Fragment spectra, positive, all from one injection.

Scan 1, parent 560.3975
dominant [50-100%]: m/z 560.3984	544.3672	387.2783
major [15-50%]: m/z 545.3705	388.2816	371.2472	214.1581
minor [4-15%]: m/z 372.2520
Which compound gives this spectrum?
Not annotated. Eluted at 659 s.

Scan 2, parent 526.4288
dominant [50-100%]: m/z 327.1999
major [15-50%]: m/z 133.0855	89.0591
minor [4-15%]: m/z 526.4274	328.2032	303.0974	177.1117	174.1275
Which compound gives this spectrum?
C27H60NO8+; most likely C27H56O8 as [M+NH4]+. No structure assigned. Confidence 0.96. Eluted at 643 s.
Peaks:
  174.1275 C12H16N+
  327.1999 C14H31O8+
  526.4274 C27H60NO8+ (precursor)
Possible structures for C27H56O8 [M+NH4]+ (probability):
  CCCCCCCCCCCC(C)OCCOCCOCCOCCOCCOCCOCCO (in silico) (7%)
  CCCCCCCCCCCCCOCCOCCOCCOCCOCCOCCOCCO (7%)
  other (86%)

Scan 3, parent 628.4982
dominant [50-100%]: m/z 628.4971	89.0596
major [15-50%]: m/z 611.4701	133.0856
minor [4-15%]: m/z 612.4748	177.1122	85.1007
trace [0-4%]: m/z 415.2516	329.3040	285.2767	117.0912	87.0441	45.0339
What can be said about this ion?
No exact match. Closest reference: Polidocanol, CCCCCCCCCCCCOCCOCCOCCOCCOCCOCCOCCOCCOCCO ([M+NH4]+ 600.4681), shifted by +28.0313 (+C2H4). 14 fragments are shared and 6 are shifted. Ion C32H70NO10+, neutral C32H66O10. Probably C2H4 more (chain two carbons longer, or two methyls); the site is not known. The scaffold is a hypothesis. Eluted at 670 s.
Peaks:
  45.0339 C2H5O+
  85.1007 C6H13+
  87.0441 C4H7O2+
  89.0596 C4H9O2+
  117.0912 C6H13O2+
  133.0856 C6H13O3+
  177.1122 C8H17O4+
  285.2767 C18H37O2+
  329.3040 C20H41O3+
  415.2516 C18H39O10+
  611.4701 C32H67O10+ loss of NH3
  628.4971 C32H70NO10+ (precursor)

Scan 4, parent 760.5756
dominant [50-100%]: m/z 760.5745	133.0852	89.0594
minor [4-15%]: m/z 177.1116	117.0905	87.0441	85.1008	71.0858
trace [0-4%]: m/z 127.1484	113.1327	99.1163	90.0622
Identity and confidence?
C38H82NO13+; most likely C38H78O13 as [M+NH4]+. No structure assigned. Class: Organooxygen compounds. Confidence 0.96. Eluted at 666 s.
Peaks:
  71.0858 C5H11+
  85.1008 C6H13+
  87.0441 C4H7O2+
  89.0594 C4H9O2+
  117.0905 C6H13O2+
  133.0852 C6H13O3+
  177.1116 C8H17O4+
  760.5745 C38H82NO13+ (precursor)
Possible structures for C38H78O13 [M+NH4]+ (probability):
  CCCCCCCCCCCCCCOCCOCCOCCOCCOCCOCCOCCOCCOCCOCCOCCOCCO (30%)
  other (70%)

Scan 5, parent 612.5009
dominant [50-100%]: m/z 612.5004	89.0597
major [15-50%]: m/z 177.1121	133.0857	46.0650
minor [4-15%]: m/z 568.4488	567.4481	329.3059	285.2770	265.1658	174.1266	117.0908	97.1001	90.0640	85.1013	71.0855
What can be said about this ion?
Composition C32H70NO9+; not identified further. Class: Organooxygen compounds. Confidence 1.00. Eluted at 672 s.
Peaks:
  71.0855 C5H11+
  85.1013 C6H13+
  97.1001 C7H13+
  117.0908 C6H13O2+
  174.1266 C12H16N+
  285.2770 C18H37O2+
  612.5004 C32H70NO9+ (precursor)

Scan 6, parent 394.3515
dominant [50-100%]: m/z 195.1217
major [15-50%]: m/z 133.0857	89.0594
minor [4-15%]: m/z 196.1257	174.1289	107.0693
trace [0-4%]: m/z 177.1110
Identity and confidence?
C21H48NO5+; most likely C21H44O5 as [M+NH4]+. No structure assigned. Class: Organooxygen compounds. Confidence 0.97. Eluted at 646 s.
Peaks:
  107.0693 C4H11O3+
  195.1217 C8H19O5+
Possible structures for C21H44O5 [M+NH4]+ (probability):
  2-[2-[2-(2-tridecoxyethoxy)ethoxy]ethoxy]ethanol, CCCCCCCCCCCCCOCCOCCOCCOCCO (13%)
  2-[2-[2-(2-tridecan-7-yloxyethoxy)ethoxy]ethoxy]ethanol, CCCCCCC(CCCCCC)OCCOCCOCCOCCO (6%)
  CCCCCCCCCCCC(C)OCCOCCOCCOCCO (in silico) (4%)
  other (77%)

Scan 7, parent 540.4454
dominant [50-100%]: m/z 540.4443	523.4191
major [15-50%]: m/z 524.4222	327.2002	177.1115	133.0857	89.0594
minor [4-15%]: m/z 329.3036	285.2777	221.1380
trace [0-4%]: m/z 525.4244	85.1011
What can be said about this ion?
C28H62NO8+; most likely C28H58O8 as [M+NH4]+. No structure assigned. Confidence 0.94. Eluted at 672 s.
Peaks:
  285.2777 C18H37O2+
  327.2002 C14H31O8+
  523.4191 C28H59O8+ loss of NH3
  540.4443 C28H62NO8+ (precursor)
Possible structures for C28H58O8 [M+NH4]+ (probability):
  CCCCCCCCCCCCCCOCCOCCOCCOCCOCCOCCOCCO (52%)
  other (48%)

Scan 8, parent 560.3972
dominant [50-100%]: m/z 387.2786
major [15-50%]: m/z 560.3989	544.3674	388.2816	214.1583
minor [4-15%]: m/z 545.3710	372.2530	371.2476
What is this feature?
Unassigned. Eluted at 660 s.

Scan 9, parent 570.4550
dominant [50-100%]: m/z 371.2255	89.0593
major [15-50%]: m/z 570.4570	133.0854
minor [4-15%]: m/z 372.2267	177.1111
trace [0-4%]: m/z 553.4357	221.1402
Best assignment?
C29H64NO9+; most likely C29H60O9 as [M+NH4]+. No structure assigned. Confidence 0.93. Eluted at 642 s.
Peaks:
  89.0593 C4H9O2+
  133.0854 C6H13O3+
  177.1111 C8H17O4+
  371.2255 C16H35O9+
  570.4570 C29H64NO9+ (precursor)
Possible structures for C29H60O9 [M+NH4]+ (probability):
  CCCCCCCCCCCC(C)OCCOCCOCCOCCOCCOCCOCCOCCO (23%)
  CCCCCCCCCCCCCOCCOCCOCCOCCOCCOCCOCCOCCO (6%)
  CCCCCCC(CCCCCC)OCCOCCOCCOCCOCCOCCOCCOCCO (in silico) (3%)
  other (68%)

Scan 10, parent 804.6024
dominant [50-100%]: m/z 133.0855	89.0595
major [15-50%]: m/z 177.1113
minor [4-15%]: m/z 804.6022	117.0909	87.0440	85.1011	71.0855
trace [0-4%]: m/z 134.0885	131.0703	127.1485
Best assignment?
C40H86NO14+; most likely C40H82O14 as [M+NH4]+. No structure assigned. Class: Organooxygen compounds. Confidence 0.92. Eluted at 666 s.
Peaks:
  71.0855 C5H11+
  85.1011 C6H13+
  87.0440 C4H7O2+
  89.0595 C4H9O2+
  117.0909 C6H13O2+
  133.0855 C6H13O3+
  177.1113 C8H17O4+
  804.6022 C40H86NO14+ (precursor)
Possible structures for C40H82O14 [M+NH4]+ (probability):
  CCCCCCCCCCCCCCOCCOCCOCCOCCOCCOCCOCCOCCOCCOCCOCCOCCOCCO (49%)
  other (51%)

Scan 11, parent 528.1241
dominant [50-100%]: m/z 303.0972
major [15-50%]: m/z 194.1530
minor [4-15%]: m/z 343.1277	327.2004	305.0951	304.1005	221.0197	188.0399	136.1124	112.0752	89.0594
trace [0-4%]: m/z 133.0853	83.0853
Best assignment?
C23H27N3NaO6S2+ fits the precursor and fragments; [M+Na]+ of C23H27N3O6S2. Structure not assigned. Eluted at 641 s.
Peaks:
  112.0752 C6H10NO+
  136.1124 C9H14N+
  194.1530 C12H20NO+

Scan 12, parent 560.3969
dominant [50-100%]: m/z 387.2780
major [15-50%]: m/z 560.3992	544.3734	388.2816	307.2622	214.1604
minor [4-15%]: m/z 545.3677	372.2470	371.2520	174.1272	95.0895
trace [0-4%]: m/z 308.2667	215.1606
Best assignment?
Unknown. Eluted at 661 s.

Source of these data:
Instrument: ESI-qQTOF Impact II
Preparation in this study: Ethyl acetate extraction of 7-day cultures in A1 medium, resuspended in DMSO; BEH C18 UPLC, Bruker Impact II qTOF, positive mode, data-dependent MS/MS.
Run type: medium control
Medium: A1 medium
Extract: ethyl acetate crude extract
Method: positive mode UPLC-MS/MS
Study: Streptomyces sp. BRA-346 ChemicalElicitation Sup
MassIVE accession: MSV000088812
